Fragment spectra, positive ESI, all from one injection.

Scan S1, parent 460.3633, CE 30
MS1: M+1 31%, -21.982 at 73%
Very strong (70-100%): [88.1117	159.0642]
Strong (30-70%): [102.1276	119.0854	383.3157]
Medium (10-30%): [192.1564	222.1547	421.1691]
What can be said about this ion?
Composition C25H50NO6+; not identified further. Confidence 0.96. RT = 1186 s.
Annotated peaks: 119.0854 C9H11+ | 159.0642 C7H11O4+ | 383.3157 C23H43O4+ (loss of C2H7NO2)

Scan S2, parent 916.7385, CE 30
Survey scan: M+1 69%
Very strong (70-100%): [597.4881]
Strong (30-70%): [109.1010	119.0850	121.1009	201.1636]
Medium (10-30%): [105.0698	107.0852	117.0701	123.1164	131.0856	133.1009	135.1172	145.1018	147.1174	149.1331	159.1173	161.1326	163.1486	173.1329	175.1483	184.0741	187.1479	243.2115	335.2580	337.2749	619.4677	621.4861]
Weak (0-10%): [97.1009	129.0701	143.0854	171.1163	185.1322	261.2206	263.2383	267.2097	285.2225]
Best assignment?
triacylglycerol; TG 56:10; C59H94O6; [M+NH4]+. Only the total of carbons and double bonds is known. RT = 1189 s.
Annotated peaks: 97.1009 C7H13+ | 105.0698 C8H9+ | 107.0852 C8H11+ | 109.1010 C8H13+ | 117.0701 C9H9+ | 119.0850 C9H11+ | 121.1009 C9H13+ | 123.1164 C9H15+ | 129.0701 C10H9+ | 131.0856 C10H11+ | 133.1009 C10H13+ | 135.1172 C10H15+ | 143.0854 C11H11+ | 145.1018 C11H13+ | 147.1174 C11H15+ | 149.1331 C11H17+ | 159.1173 C12H15+ | 161.1326 C12H17+ | 163.1486 C12H19+ | 171.1163 C13H15+ | 173.1329 C13H17+ | 175.1483 C13H19+ | 185.1322 C14H17+ | 187.1479 C14H19+ | 201.1636 C15H21+ | 261.2206 C18H29O+ | 267.2097 C20H27+ | 335.2580 C21H35O3+ | 337.2749 C24H35N+• | 597.4881 C39H65O4+ | 621.4861 C41H65O4+

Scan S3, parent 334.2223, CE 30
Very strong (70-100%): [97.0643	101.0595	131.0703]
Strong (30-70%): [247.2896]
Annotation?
Composition C16H32NO6+; not identified further. Confidence 0.91. RT = 1186 s.
Annotated peaks: 97.0643 C6H9O+ | 101.0595 C5H9O2+ | 131.0703 C6H11O3+

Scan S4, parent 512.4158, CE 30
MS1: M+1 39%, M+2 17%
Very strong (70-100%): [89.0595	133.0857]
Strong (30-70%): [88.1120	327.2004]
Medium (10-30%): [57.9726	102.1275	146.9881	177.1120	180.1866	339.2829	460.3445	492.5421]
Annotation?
Composition C26H58NO8+; not identified further. Class: Organooxygen compounds. Confidence 0.99. RT = 1189 s.
Annotated peaks: 89.0595 C4H9O2+ | 133.0857 C6H13O3+ | 177.1120 C8H17O4+ | 327.2004 C14H31O8+ (loss of C12H27N)

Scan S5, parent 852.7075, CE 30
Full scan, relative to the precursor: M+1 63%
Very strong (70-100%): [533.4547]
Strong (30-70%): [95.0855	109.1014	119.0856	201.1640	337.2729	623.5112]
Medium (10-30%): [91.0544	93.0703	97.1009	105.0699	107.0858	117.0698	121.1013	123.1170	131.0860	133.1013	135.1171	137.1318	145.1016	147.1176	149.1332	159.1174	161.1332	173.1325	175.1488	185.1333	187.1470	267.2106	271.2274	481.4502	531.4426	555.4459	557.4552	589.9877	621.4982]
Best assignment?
Composition C54H94NO6+; not identified further. Class: Glycerolipids. Confidence 0.99. RT = 1185 s.
Annotated peaks: 91.0544 C7H7+ | 93.0703 C7H9+ | 95.0855 C7H11+ | 97.1009 C7H13+ | 105.0699 C8H9+ | 107.0858 C8H11+ | 109.1014 C8H13+ | 117.0698 C9H9+ | 119.0856 C9H11+ | 121.1013 C9H13+ | 123.1170 C9H15+ | 131.0860 C10H11+ | 133.1013 C10H13+ | 135.1171 C10H15+ | 137.1318 C10H17+ | 145.1016 C11H13+ | 147.1176 C11H15+ | 149.1332 C11H17+ | 159.1174 C12H15+ | 173.1325 C13H17+ | 175.1488 C13H19+ | 187.1470 C14H19+ | 201.1640 C15H21+ | 267.2106 C20H27+ | 337.2729 C21H37O3+ | 531.4426 C37H57NO+• | 533.4547 C34H61O4+ | 557.4552 C36H61O4+ | 623.5112 C37H69NO6+•

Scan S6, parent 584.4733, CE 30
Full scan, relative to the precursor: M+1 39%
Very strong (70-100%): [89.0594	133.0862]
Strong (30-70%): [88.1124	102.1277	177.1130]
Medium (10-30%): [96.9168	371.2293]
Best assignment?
Composition C30H66NO9+; not identified further. Class: Organooxygen compounds. Confidence 0.97. RT = 1187 s.
Annotated peaks: 89.0594 C4H9O2+ | 133.0862 C6H13O3+

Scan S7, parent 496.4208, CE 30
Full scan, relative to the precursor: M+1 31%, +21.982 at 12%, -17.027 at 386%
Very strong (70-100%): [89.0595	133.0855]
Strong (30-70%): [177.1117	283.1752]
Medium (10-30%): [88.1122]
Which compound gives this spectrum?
Composition C26H58NO7+; not identified further. Class: Organooxygen compounds. Confidence 0.92. RT = 1188 s.
Annotated peaks: 283.1752 C12H27O7+

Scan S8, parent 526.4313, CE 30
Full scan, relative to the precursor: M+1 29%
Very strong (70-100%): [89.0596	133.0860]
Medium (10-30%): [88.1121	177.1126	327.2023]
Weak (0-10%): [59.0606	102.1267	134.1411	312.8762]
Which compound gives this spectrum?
Composition C27H60NO8+; not identified further. Class: Organooxygen compounds. Confidence 0.99. RT = 1188 s

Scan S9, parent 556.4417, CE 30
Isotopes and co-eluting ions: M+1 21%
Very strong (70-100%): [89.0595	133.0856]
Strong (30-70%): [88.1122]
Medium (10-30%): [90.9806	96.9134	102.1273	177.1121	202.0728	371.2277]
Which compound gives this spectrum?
Composition C28H62NO9+; not identified further. Class: Organooxygen compounds. Confidence 1.00. RT = 1189 s.
Annotated peaks: 89.0595 C4H9O2+ | 133.0856 C6H13O3+ | 177.1121 C8H17O4+ | 371.2277 C16H35O9+ (loss of C12H27N)

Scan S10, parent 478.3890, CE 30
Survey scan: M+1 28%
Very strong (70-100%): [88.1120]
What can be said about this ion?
Composition C29H52NO4+; not identified further. Confidence 0.97. RT = 1186 s.
Annotated peaks: 88.1120 C5H14N+

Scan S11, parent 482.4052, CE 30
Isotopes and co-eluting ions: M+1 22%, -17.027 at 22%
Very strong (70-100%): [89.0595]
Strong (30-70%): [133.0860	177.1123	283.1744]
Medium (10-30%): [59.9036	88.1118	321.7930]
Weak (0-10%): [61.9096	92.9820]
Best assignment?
C25H56NO7+; most likely C25H52O7 as [M+NH4]+. No structure assigned. Class: Organooxygen compounds. Confidence 0.92. RT = 1189 s.
Candidates for C25H52O7 [M+NH4]+, with the chance of each: CCCCCCCCCCCCCOCCOCCOCCOCCOCCOCCO, p=0.28 | CCCCCCCCCCCC(C)OCCOCCOCCOCCOCCOCCO (in silico), p=0.06 | something else, p=0.66
Annotated peaks: 92.9820 CHO5+ | 283.1744 C12H27O7+ (loss of C13H29N)

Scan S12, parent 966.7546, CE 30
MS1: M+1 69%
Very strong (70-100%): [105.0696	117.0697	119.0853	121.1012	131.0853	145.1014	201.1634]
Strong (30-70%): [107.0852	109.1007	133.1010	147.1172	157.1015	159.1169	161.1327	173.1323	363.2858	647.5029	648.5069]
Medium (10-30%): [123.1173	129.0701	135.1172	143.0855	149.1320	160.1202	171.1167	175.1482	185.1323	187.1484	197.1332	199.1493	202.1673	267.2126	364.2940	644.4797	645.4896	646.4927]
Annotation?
triacylglycerol; TG 60:13; C63H96O6; [M+NH4]+. RT = 1187 s.
Annotated peaks: 105.0696 C8H9+ | 107.0852 C8H11+ | 109.1007 C8H13+ | 117.0697 C9H9+ | 119.0853 C9H11+ | 121.1012 C9H13+ | 123.1173 C9H15+ | 129.0701 C10H9+ | 131.0853 C10H11+ | 133.1010 C10H13+ | 135.1172 C10H15+ | 143.0855 C11H11+ | 145.1014 C11H13+ | 147.1172 C11H15+ | 149.1320 C11H17+ | 157.1015 C12H13+ | 159.1169 C12H15+ | 161.1327 C12H17+ | 171.1167 C13H15+ | 173.1323 C13H17+ | 175.1482 C13H19+ | 185.1323 C14H17+ | 187.1484 C14H19+ | 197.1332 C15H17+ | 201.1634 C15H21+ | 644.4797 C43H64O4+• | 645.4896 C46H63NO+• | 646.4927 C43H66O4+• | 647.5029 C43H67O4+

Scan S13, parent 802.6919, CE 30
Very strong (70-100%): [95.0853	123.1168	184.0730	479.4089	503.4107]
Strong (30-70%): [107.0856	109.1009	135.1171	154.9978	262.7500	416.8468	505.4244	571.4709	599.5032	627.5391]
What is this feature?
Lipid: TG 47:4 (C50H88O6, [M+NH4]+). Only the total of carbons and double bonds is known. RT = 1189 s.
Annotated peaks: 95.0853 C7H11+ | 107.0856 C8H11+ | 109.1009 C8H13+ | 123.1168 C9H15+ | 135.1171 C10H15+ | 479.4089 C30H55O4+ | 505.4244 C32H57O4+ | 571.4709 C37H63O4+ | 599.5032 C39H67O4+

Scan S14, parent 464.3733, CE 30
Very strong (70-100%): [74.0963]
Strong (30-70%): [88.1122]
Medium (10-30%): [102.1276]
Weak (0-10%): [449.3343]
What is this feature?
Composition C28H50NO4+; not identified further. Confidence 0.98. RT = 1189 s.
Annotated peaks: 74.0963 C4H12N+ | 88.1122 C5H14N+ | 102.1276 C6H16N+

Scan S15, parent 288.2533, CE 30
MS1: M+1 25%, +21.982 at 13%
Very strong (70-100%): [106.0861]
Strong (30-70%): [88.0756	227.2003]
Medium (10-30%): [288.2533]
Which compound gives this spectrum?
[M+H]+ of C16H33NO3: Lauryl diethanolamide, CCCCCCCCCCCC(=O)N(CCO)CCO, or an isomer much like it. Class: Fatty Acyls. Confidence 0.99. RT = 1189 s.
Candidates for C16H33NO3 [M+H]+, with the chance of each: Lauryl diethanolamide, CCCCCCCCCCCC(=O)N(CCO)CCO, p=0.16 | something else, p=0.84
Annotated peaks: 88.0756 C4H10NO+ | 106.0861 C4H12NO2+ (loss of C12H22O) | 227.2003 C14H27O2+ (loss of C2H7NO) | 288.2533 C16H34NO3+ (precursor)

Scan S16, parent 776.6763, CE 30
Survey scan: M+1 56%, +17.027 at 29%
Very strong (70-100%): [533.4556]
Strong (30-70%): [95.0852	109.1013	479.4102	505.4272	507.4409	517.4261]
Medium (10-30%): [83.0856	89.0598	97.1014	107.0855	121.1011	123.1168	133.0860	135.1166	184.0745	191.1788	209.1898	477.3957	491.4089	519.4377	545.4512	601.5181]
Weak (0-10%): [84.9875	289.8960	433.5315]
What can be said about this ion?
Lipid: TG 45:3 (C48H86O6, [M+NH4]+). Only the total of carbons and double bonds is known. RT = 1186 s.
Annotated peaks: 83.0856 C6H11+ | 95.0852 C7H11+ | 97.1014 C7H13+ | 107.0855 C8H11+ | 109.1013 C8H13+ | 121.1011 C9H13+ | 123.1168 C9H15+ | 135.1166 C10H15+ | 191.1788 C14H23+ | 209.1898 C14H25O+ | 491.4089 C31H55O4+ | 507.4409 C32H59O4+ | 533.4556 C34H61O4+ | 601.5181 C39H69O4+ (loss of C9H21NO2)

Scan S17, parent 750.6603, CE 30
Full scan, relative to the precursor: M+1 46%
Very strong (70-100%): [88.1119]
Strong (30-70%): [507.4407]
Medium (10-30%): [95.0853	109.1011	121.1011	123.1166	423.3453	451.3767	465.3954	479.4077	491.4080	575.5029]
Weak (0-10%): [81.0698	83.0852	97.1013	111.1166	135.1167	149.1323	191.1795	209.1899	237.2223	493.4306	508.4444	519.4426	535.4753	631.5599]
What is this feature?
Composition C46H88NO6+; not identified further. Class: Glycerolipids. Confidence 1.00. RT = 1184 s.
Annotated peaks: 81.0698 C6H9+ | 83.0852 C6H11+ | 95.0853 C7H11+ | 97.1013 C7H13+ | 109.1011 C8H13+ | 111.1166 C8H15+ | 121.1011 C9H13+ | 123.1166 C9H15+ | 135.1167 C10H15+ | 149.1323 C11H17+ | 191.1795 C14H23+ | 209.1899 C14H25O+ | 423.3453 C26H47O4+ | 451.3767 C28H51O4+ | 479.4077 C30H55O4+ | 491.4080 C31H55O4+ | 507.4407 C32H59O4+ | 575.5029 C37H67O4+ (loss of C9H21NO2)

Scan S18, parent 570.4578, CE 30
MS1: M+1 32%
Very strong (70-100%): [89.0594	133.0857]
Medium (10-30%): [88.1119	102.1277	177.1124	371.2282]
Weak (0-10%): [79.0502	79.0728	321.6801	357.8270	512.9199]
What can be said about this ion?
C29H64NO9+; most likely C29H60O9 as [M+NH4]+. No structure assigned. Class: Organooxygen compounds. Confidence 0.93. RT = 1188 s.
Candidates for C29H60O9 [M+NH4]+, with the chance of each: CCCCCCCCCCCC(C)OCCOCCOCCOCCOCCOCCOCCOCCO, p=0.26 | CCCCCCCCCCCCCOCCOCCOCCOCCOCCOCCOCCOCCO, p=0.14 | CCCCCCCCCCC(CC)OCCOCCOCCOCCOCCOCCOCCOCCO (in silico), p=0.04 | CCCCCCC(CCCCCC)OCCOCCOCCOCCOCCOCCOCCOCCO (in silico), p=0.03 | something else, p=0.53
Annotated peaks: 89.0594 C4H9O2+ | 133.0857 C6H13O3+ | 177.1124 C8H17O4+

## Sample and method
Organism: Caenorhabditis elegans
Mass spectrometer: Thermo Orbitrap ID-X Tribrid
Study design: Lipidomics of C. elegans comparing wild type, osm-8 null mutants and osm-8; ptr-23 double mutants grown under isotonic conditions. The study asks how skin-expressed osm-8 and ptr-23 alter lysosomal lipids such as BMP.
Medium: NGM plates with OP50, 51 mM NaCl
Genotype: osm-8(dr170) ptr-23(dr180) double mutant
Time: day 1 adult
Material: whole worms (day 1 adults)
Method: positive mode lipidomics, C18
Study: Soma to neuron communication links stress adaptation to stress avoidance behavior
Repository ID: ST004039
